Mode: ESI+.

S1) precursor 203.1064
intense [>30%]: 157.1013 [C12H13+ (CH2O2 lost)]; 159.1169 [C12H15+ (CO2 lost)]; 185.0961 [C13H13O+ (H2O lost)]
moderate [10-30%]: 105.0699 [C8H9+ (C5H6O2 lost)]; 131.0855 [C10H11+ (C3H4O2 lost)]; 144.0933 [C11H12+•]; 203.1064 [C13H15O2+ (precursor)]
faint [<10%]: 117.0699 [C9H9+ (C4H6O2 lost)]; 119.0857 [C9H11+ (C4H4O2 lost)]; 129.0698 [C10H9+ (C3H6O2 lost)]; 142.0777
Best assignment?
Composition C13H15O2+; not identified further. (p = 1.00). Eluted at 4.0 min.

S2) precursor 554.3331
intense [>30%]: 554.3326 [C29H48NO9+ (precursor)]
moderate [10-30%]: 154.0498 [C7H8NO3+]; 228.0867 [C10H14NO5+]; 526.3378 [C28H48NO8+ (CO lost)]
faint [<10%]: 138.0911 [C8H12NO+]; 210.0759 [C10H12NO4+]; 236.1645 [C14H22NO2+]; 264.1590 [C15H22NO3+]; 306.1710 [C17H24NO4+]; 416.2799 [C25H38NO4+]; 434.2880; 438.3238 [C25H44NO5+]; 448.3051 [C26H42NO5+]; 466.3164 [C26H44NO6+ (C3H4O3 lost)]; 490.3174 [C28H44NO6+ (CH2O2 + H2O lost)]; 492.3303 [C28H46NO6+ (CH2O3 lost)]; 508.3274 [C28H46NO7+ (CH2O2 lost)]; 536.3232 [C29H46NO8+ (H2O lost)]
Which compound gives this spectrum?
Best ion formula, uncertain: C29H48NO9+. (p = 0.51). Eluted at 4.2 min.

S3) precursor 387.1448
intense [>30%]: 133.0649 [C9H9O+]; 149.0600 [C9H9O2+]; 161.0598 [C10H9O2+]; 177.0548 [C10H9O3+]
moderate [10-30%]: 105.0699 [C8H9+]; 106.0415 [C7H6O+•]; 131.0491 [C9H7O+]; 163.0393 [C9H7O3+]; 167.0705 [C9H11O3+]; 179.0706 [C10H11O3+]; 191.0703 [C11H11O3+]; 192.0781 [C11H12O3+•]; 193.0498 [C10H9O4+]; 207.0653 [C11H11O4+]; 215.0706 [C13H11O3+]
faint [<10%]: 103.0544 [C8H7+]; 121.0648 [C8H9O+]; 337.1064 [C20H17O5+ (CH6O2 lost)]
What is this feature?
Composition C21H23O7+; not identified further. (p = 1.00). Eluted at 3.1 min.

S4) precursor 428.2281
intense [>30%]: 231.1383 [C15H19O2+]; 249.1486 [C15H21O3+]
moderate [10-30%]: 185.1326 [C14H17+]
faint [<10%]: 95.0855 [C7H11+]; 105.0701 [C8H9+]; 109.1012 [C8H13+]; 149.0602 [C9H9O2+]; 159.1168 [C12H15+]; 203.1071 [C13H15O2+]; 213.1280 [C15H17O+]
Best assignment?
Ion C21H34NO8+, likely [M+NH4]+ of C21H30O8; structure open. Class: Prenol lipids. (p = 0.93). Eluted at 3.3 min.

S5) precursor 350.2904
intense [>30%]: 314.2684 [C18H36NO3+ (2 H2O lost)]; 332.2793 [C18H38NO4+ (H2O lost)]; 350.2905 [C18H40NO5+ (precursor)]
moderate [10-30%]: 102.0549 [C4H8NO2+]; 278.2480 [C18H32NO+ (H8O4 lost)]; 296.2575 [C18H34NO2+ (3 H2O lost)]
faint [<10%]: 81.0700 [C6H9+]; 84.0446 [C4H6NO+]; 93.0698 [C7H9+]; 95.0854 [C7H11+]; 107.0856 [C8H11+]; 109.1012 [C8H13+]; 120.0657 [C4H10NO3+]; 121.1011 [C9H13+]; 135.1167 [C10H15+]; 175.0394; 207.0643
What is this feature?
Ion C18H40NO5+, likely [M+H]+ of C18H39NO5; structure open. (p = 0.97). Eluted at 3.2 min.

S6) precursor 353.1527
intense [>30%]: 120.0809 [C8H10N+]; 180.1021 [C10H14NO2+]
moderate [10-30%]: 104.0528 [C4H10NS+]; 146.0633 [C6H12NOS+]
faint [<10%]: 98.0600 [C5H8NO+]; 163.0752 [C10H11O2+]
Annotation?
Ion C17H25N2O4S+, likely [M+H]+ of C17H24N2O4S; structure open. (p = 0.96). Eluted at 3.5 min.
Chance of each structure for C17H24N2O4S [M+H]+: COC(=O)C(Cc1ccccc1)NC(=O)C(CCSC)NC(C)=O (in silico) 23% | not listed 77%

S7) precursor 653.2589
intense [>30%]: 488.2158; 580.2421 [C31H38ClF3NO4+ (C2H3NO2 lost)]; 635.2484 [C33H39ClF3N2O5+ (H2O lost)]; 653.2599 [C33H41ClF3N2O6+ (precursor)]
moderate [10-30%]: 460.2221; 470.2052; 472.2209
faint [<10%]: 86.0965 [C5H12N+]
What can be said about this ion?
Formula only (level 4): C33H40ClF3N2O6, [M+H]+. Eluted at 3.3 min.

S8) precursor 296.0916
intense [>30%]: 103.0543 [C8H7+]; 278.0809 [C17H12NO3+ (H2O lost)]
moderate [10-30%]: 159.0442 [C10H7O2+]; 263.0575 [C16H9NO3+•]
faint [<10%]: 149.0598 [C9H9O2+]
Which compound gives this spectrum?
Ion C17H14NO4+, likely [M+H]+ of C17H13NO4; structure open. (p = 0.96). Eluted at 3.0 min.

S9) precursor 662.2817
intense [>30%]: 149.0598 [C9H9O2+]; 177.0547 [C10H9O3+]; 191.0704 [C11H11O3+]; 209.0811 [C11H13O4+]
moderate [10-30%]: 93.0335 [C6H5O+]; 121.0649 [C8H9O+]; 153.0912 [C9H13O2+]; 167.0703 [C9H11O3+]; 181.0500 [C9H9O4+]; 181.0860 [C10H13O3+]
faint [<10%]: 106.0416; 125.0599 [C7H9O2+]; 131.0495 [C9H7O+]; 163.0759 [C10H11O2+]; 263.0915 [C14H15O5+]; 385.1290 [C21H21O7+]; 417.1544 [C22H25O8+]
Annotation?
Ion C33H44NO13+, likely [M+NH4]+ of C33H40O13; structure open. (p = 0.99). Eluted at 3.4 min.

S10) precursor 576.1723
intense [>30%]: 175.0392 [C10H7O3+]; 207.0654 [C11H11O4+]
moderate [10-30%]: 147.0442 [C9H7O2+]
faint [<10%]: 86.0966 [C5H12N+]; 119.0493 [C8H7O+]; 162.0551 [C9H8NO2+]; 183.1500
Identity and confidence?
Composition C27H30NO13+; not identified further. (p = 0.98). Eluted at 3.0 min.

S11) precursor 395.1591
intense [>30%]: 116.0706 [C5H10NO2+]; 236.1071 [C16H14NO+]; 280.0965 [C17H14NO3+]
moderate [10-30%]: 177.0549 [C10H9O3+]; 252.1013 [C16H14NO2+]
faint [<10%]: 184.1119 [C13H14N+]; 215.1432 [C15H19O+]; 228.1023 [C14H14NO2+]; 238.0861 [C15H12NO2+]; 282.1129 [C17H16NO3+]
What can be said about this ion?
Ion C22H23N2O5+, likely [M+H]+ of C22H22N2O5; structure open. (p = 0.93). Eluted at 3.8 min.

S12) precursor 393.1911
intense [>30%]: 213.1276 [C15H17O+]; 231.1383 [C15H19O2+]
moderate [10-30%]: 185.1326 [C14H17+]; 357.1701 [C21H25O5+ (2 H2O lost)]; 375.1807 [C21H27O6+ (H2O lost)]; 393.1917 [C21H29O7+ (precursor)]
faint [<10%]: 81.0338 [C5H5O+]; 105.0335 [C7H5O+]; 109.0285 [C6H5O2+]; 143.0857 [C11H11+]; 157.1013 [C12H13+]; 249.1487 [C15H21O3+]
Annotation?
Composition C21H29O7+; not identified further. (p = 0.95). Eluted at 3.8 min.

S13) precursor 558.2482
intense [>30%]: 109.1012 [C8H13+]; 162.0220 [C5H8NO3S+]; 179.0487; 187.1484 [C14H19+]; 215.1429 [C15H19O+]; 219.1208 [C14H19S+]; 231.1386 [C15H19O2+]; 233.1536 [C15H21O2+]; 265.1261 [C15H21O2S+]; 318.1463; 411.1939 [C20H31N2O5S+]; 465.2061 [C23H33N2O6S+ (C2H7NO3 lost)]; 540.2436
moderate [10-30%]: 76.0218 [C2H6NS+]; 95.0857 [C7H11+]; 145.1011 [C11H13+]; 308.1678 [C17H26NO2S+]; 393.1844 [C20H29N2O4S+]
What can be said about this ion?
Ion C25H40N3O9S+, likely [M+H]+ of C25H39N3O9S; structure open. Class: Carboxylic acids and derivatives. (p = 0.94). Eluted at 3.0 min.

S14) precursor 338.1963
intense [>30%]: 187.1483 [C14H19+]; 215.1433 [C15H19O+]
moderate [10-30%]: 187.1118 [C13H15O+]; 320.1860 [C18H26NO4+ (H2O lost)]
faint [<10%]: 81.0701 [C6H9+]; 95.0857 [C7H11+]; 105.0700 [C8H9+]; 109.1011 [C8H13+]; 123.1174 [C9H15+]; 145.1012 [C11H13+]; 197.1319 [C15H17+]
Identity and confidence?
Ion C18H28NO5+, likely [M+H]+ of C18H27NO5; structure open. (p = 0.79). Eluted at 3.5 min.

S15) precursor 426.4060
intense [>30%]: 338.3053 [C21H40NO2+ (C4H12N2 lost)]; 409.3791 [C25H49N2O2+ (NH3 lost)]; 426.4056 [C25H52N3O2+ (precursor)]
faint [<10%]: 355.3325 [C21H43N2O2+ (C4H9N lost)]
What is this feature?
Ion C25H52N3O2+, likely [M+H]+ of C25H51N3O2; structure open. (p = 0.91). Eluted at 3.6 min.
Chance of each structure for C25H51N3O2 [M+H]+: CCCCCCCCCC(=O)CCCCCCCC(=O)NCCCNCCCCN (in silico) 9% | CCCCCCCCCCC(=O)CCCCCCC(=O)NCCCNCCCCN (in silico) 4% | not listed 87%

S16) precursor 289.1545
intense [>30%]: 86.0966 [C5H12N+]; 132.1019 [C6H14NO2+]; 159.0442 [C10H7O2+]; 160.0759 [C10H10NO+]; 188.0707 [C11H10NO2+]; 216.0658 [C12H10NO3+ (C4H11N lost)]; 226.1228 [C15H16NO+ (CH5NO2 lost)]; 244.1332 [C15H18NO2+ (CH3NO lost)]
moderate [10-30%]: 158.0603 [C10H8NO+]; 172.0754 [C11H10NO+]; 226.1803; 272.1277 [C16H18NO3+ (NH3 lost)]
faint [<10%]: 103.0541 [C8H7+]; 131.0489 [C9H7O+]; 144.0807 [C10H10N+]; 176.0700 [C10H10NO2+]
Best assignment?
Ion C16H21N2O3+, likely [M+H]+ of C16H20N2O3; structure open. (p = 0.75). Eluted at 3.7 min.

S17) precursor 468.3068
intense [>30%]: 110.0713 [C5H8N3+]; 156.0770 [C6H10N3O2+]; 468.3069 [C24H42N3O6+ (precursor)]
moderate [10-30%]: 422.3019 [C23H40N3O4+ (CH2O2 lost)]
faint [<10%]: 95.0604 [C5H7N2+]; 112.0872 [C5H10N3+]; 147.0441; 177.0549
Annotation?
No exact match. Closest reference: *NC(Cc1cnc[nH]1)C(=O)O with * = one 13:1 alkyl chain ([M+H]+ 336.2646), shifted by +132.0423 (+C5H8O4). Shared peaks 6, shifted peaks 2. Ion C24H42N3O6+, neutral C24H41N3O6. The link is tentative. Eluted at 3.2 min.

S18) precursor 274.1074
intense [>30%]: 103.0541 [C8H7+]; 159.0441 [C10H7O2+]; 228.1020 [C14H14NO2+ (CH2O2 lost)]; 274.1077 [C15H16NO4+ (precursor)]
faint [<10%]: 116.0703 [C5H10NO2+]; 131.0495 [C9H7O+]; 182.0972 [C13H12N+ (C2H4O4 lost)]; 184.1118 [C13H14N+ (C2H2O4 lost)]; 197.0905
What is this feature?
Ion C15H16NO4+, likely [M+H]+ of C15H15NO4; structure open. (p = 0.93). Eluted at 3.5 min.
Chance of each structure for C15H15NO4 [M+H]+: O=C(O)C(C#Cc1ccccc1)N1CCCC1C(=O)O (in silico) 9% | C#Cc1ccccc1C(C(=O)O)N1CCCC1C(=O)O (in silico) 3% | not listed 88%

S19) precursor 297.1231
intense [>30%]: 269.1284 [C16H17N2O2+ (CO lost)]; 297.1229 [C17H17N2O3+ (precursor)]
moderate [10-30%]: 186.0913 [C12H12NO+]; 212.1072 [C14H14NO+ (C3H3NO2 lost)]; 239.1181 [C15H15N2O+ (C2H2O2 lost)]; 241.1337 [C15H17N2O+ (C2O2 lost)]; 251.1179 [C16H15N2O+ (CH2O2 lost)]
faint [<10%]: 156.0809 [C11H10N+]; 207.0918 [C14H11N2+ (C3H6O3 lost)]; 209.1076 [C14H13N2+ (C3H4O3 lost)]; 224.1078 [C15H14NO+ (C2H3NO2 lost)]; 237.1026 [C15H13N2O+ (C2H4O2 lost)]; 240.1020 [C15H14NO2+ (C2H3NO lost)]
Identity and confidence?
Ion C17H17N2O3+, likely [M+H]+ of C17H16N2O3; structure open. (p = 0.85). Eluted at 3.4 min.

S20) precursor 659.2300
intense [>30%]: 181.0497 [C9H9O4+]; 415.1374 [C22H23O8+]
moderate [10-30%]: 167.0703 [C9H11O3+]; 233.0811 [C13H13O4+]; 235.0964 [C13H15O4+]; 279.0864 [C14H15O6+]; 385.1288 [C21H21O7+]
faint [<10%]: 86.0965; 221.0810 [C12H13O4+]; 263.1378
Which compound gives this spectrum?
Ion C33H39O14+, likely [M+H]+ of C33H38O14; structure open. (p = 0.95). Eluted at 3.4 min.

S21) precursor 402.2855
intense [>30%]: 106.0499 [C3H8NO3+]
moderate [10-30%]: 81.0700 [C6H9+]; 88.0393 [C3H6NO2+]; 95.0855 [C7H11+]; 279.2313 [C18H31O2+]; 366.2641 [C21H36NO4+ (2 H2O lost)]
faint [<10%]: 85.1012 [C6H13+]; 107.0853 [C8H11+]; 109.1013 [C8H13+]; 113.0959 [C7H13O+]; 133.1010 [C10H13+]; 147.1172 [C11H15+]; 243.2106 [C18H27+]; 261.2211 [C18H29O+]; 384.2745 [C21H38NO5+ (H2O lost)]
What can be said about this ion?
Ion C21H40NO6+, likely [M+H]+ of C21H39NO6; structure open. (p = 0.99). Eluted at 4.1 min.

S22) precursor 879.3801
intense [>30%]: 177.0549 [C10H9O3+]; 703.3351
moderate [10-30%]: 145.0286 [C9H5O2+]; 308.0687; 325.1072; 351.0870; 422.1585; 439.1873 [C24H27N2O6+]
Annotation?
Ion C48H55N4O12+, likely [M+H]+ of C48H54N4O12; structure open. (p = 0.94). Eluted at 3.8 min.
Chance of each structure for C48H54N4O12 [M+H]+: COc1cc(C=CC(=O)NCCCCNC(=O)C=Cc2cc(OC)c3c(c2)C(C(=O)NCCCCNC(=O)C=Cc2ccc(O)c(OC)c2)C(c2ccc(O)c(OC)c2)O3)ccc1O (in silico) 14% | not listed 86%

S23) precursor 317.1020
intense [>30%]: 121.0285 [C7H5O2+]; 181.0497 [C9H9O4+]
moderate [10-30%]: 299.0909 [C17H15O5+ (H2O lost)]; 317.1011 [C17H17O6+ (precursor)]
What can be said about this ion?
Ion C17H17O6+, likely [M+H]+ of C17H16O6; structure open. (p = 0.99). Eluted at 3.7 min.
Chance of each structure for C17H16O6 [M+H]+: COc1cc(O)c(C(=O)CC(=O)c2ccc(O)cc2)c(OC)c1 24% | not listed 76%

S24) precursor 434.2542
intense [>30%]: 251.1794 [C19H23+]; 269.1899 [C19H25O+]; 315.1953 [C20H27O3+]
moderate [10-30%]: 241.1952 [C18H25+]; 297.1845 [C20H25O2+]; 434.2537 [C24H36NO6+ (precursor)]
faint [<10%]: 173.1325 [C13H17+]; 195.1174 [C15H15+]; 209.1326 [C16H17+]; 287.2004 [C19H27O2+]
Annotation?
Composition C24H36NO6+; not identified further. Class: Prenol lipids. (p = 0.97). Eluted at 3.8 min.

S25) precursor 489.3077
intense [>30%]: 86.0965 [C5H12N+]; 120.0809 [C8H10N+]; 229.1549 [C11H21N2O3+]; 263.1389 [C14H19N2O3+]
moderate [10-30%]: 116.0707 [C5H10NO2+]; 199.1806 [C11H23N2O+]; 227.1756 [C12H23N2O2+]; 233.1651 [C14H21N2O+]; 261.1598 [C15H21N2O2+]
Best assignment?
Ion C26H41N4O5+, likely [M+H]+ of C26H40N4O5; structure open. (p = 0.94). Eluted at 3.0 min.
Chance of each structure for C26H40N4O5 [M+H]+: CCC(C)C(N)C(=O)NC(Cc1ccccc1)C(=O)NC(C(=O)N1CCCC1C(=O)O)C(C)CC (in silico) 9% | CCC(C)C(N)C(=O)NC(Cc1ccccc1)C(=O)NC(CC(C)C)C(=O)N1CCCC1C(=O)O (in silico) 3% | CCC(C)C(NC(=O)C(Cc1ccccc1)NC(=O)C(N)CC(C)C)C(=O)N1CCCC1C(=O)O (in silico) 3% | not listed 85%

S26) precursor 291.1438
intense [>30%]: 81.0701 [C6H9+]; 123.1168 [C9H15+]; 133.1013 [C10H13+]; 141.1275 [C9H17O+]; 151.1119 [C10H15O+]
moderate [10-30%]: 87.0078 [C3H3O3+]; 169.1225 [C10H17O2+]; 187.1329 [C10H19O3+]
faint [<10%]: 85.0649 [C5H9O+]; 91.0543 [C7H7+]; 93.0699 [C7H9+]; 105.0183 [C3H5O4+]; 105.0699 [C8H9+]; 107.0857 [C8H11+]; 109.0647 [C7H9O+]; 109.1011 [C8H13+]; 159.1378 [C9H19O2+]; 255.1227 [C13H19O5+ (2 H2O lost)]
What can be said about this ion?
Ion C13H23O7+, likely [M+H]+ of C13H22O7; structure open. (p = 0.99). Eluted at 3.0 min.

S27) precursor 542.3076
intense [>30%]: 422.2631; 542.3054 [C24H45N3NaO9+ (precursor)]
moderate [10-30%]: 321.1787 [C15H26N2NaO4+]; 380.2531 [C18H35N3NaO4+]
faint [<10%]: 86.0966 [C5H12N+]; 120.0810 [C8H10N+]; 146.1176 [C7H16NO2+]; 147.0439 [C9H7O2+]; 207.1130 [C11H15N2O2+]; 231.1372 [C15H19O2+]; 235.1076 [C12H15N2O3+]; 249.1239; 267.1674 [C12H24N2NaO3+]; 293.1469 [C13H22N2NaO4+]; 299.1642; 363.2275; 392.2518 [C19H35N3NaO4+]; 506.2854
Identity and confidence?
Composition C24H45N3NaO9+; not identified further. (p = 0.95). Eluted at 3.0 min.

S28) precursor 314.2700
intense [>30%]: 296.2578 [C18H34NO2+ (H2O lost)]; 314.2682 [C18H36NO3+ (precursor)]
moderate [10-30%]: 278.2473 [C18H32NO+ (2 H2O lost)]
faint [<10%]: 81.0700 [C6H9+]; 93.0700 [C7H9+]; 95.0855 [C7H11+]; 97.1012 [C7H13+]; 107.0854 [C8H11+]; 109.1013 [C8H13+]; 121.1011 [C9H13+]; 135.1170 [C10H15+]; 141.1269; 251.2365 [C17H31O+ (CH5NO2 lost)]
Identity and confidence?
Level 3: related to FA 18:2;O, with +H3N (+17.0265 Da). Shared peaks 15, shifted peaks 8. Ion formula C18H36NO3+. Treat the relationship as a lead only. Eluted at 4.0 min.

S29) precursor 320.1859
intense [>30%]: 187.1482 [C14H19+]; 215.1433 [C15H19O+]
moderate [10-30%]: 187.1117 [C13H15O+]
faint [<10%]: 95.0856 [C7H11+]; 105.0699 [C8H9+]; 109.1012 [C8H13+]; 131.0856 [C10H11+]; 145.1013 [C11H13+]; 159.1168 [C12H15+]; 320.1870 [C18H26NO4+ (precursor)]
What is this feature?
Composition C18H26NO4+; not identified further. (p = 1.00). Eluted at 3.5 min.

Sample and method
Organism: Zea mays, Bacillus subtilis
Mass spectrometer: Q-Exactive
Preparation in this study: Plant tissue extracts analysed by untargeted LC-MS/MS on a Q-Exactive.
Time: time point T3
Material: seed
Study: Corn Time Laps II
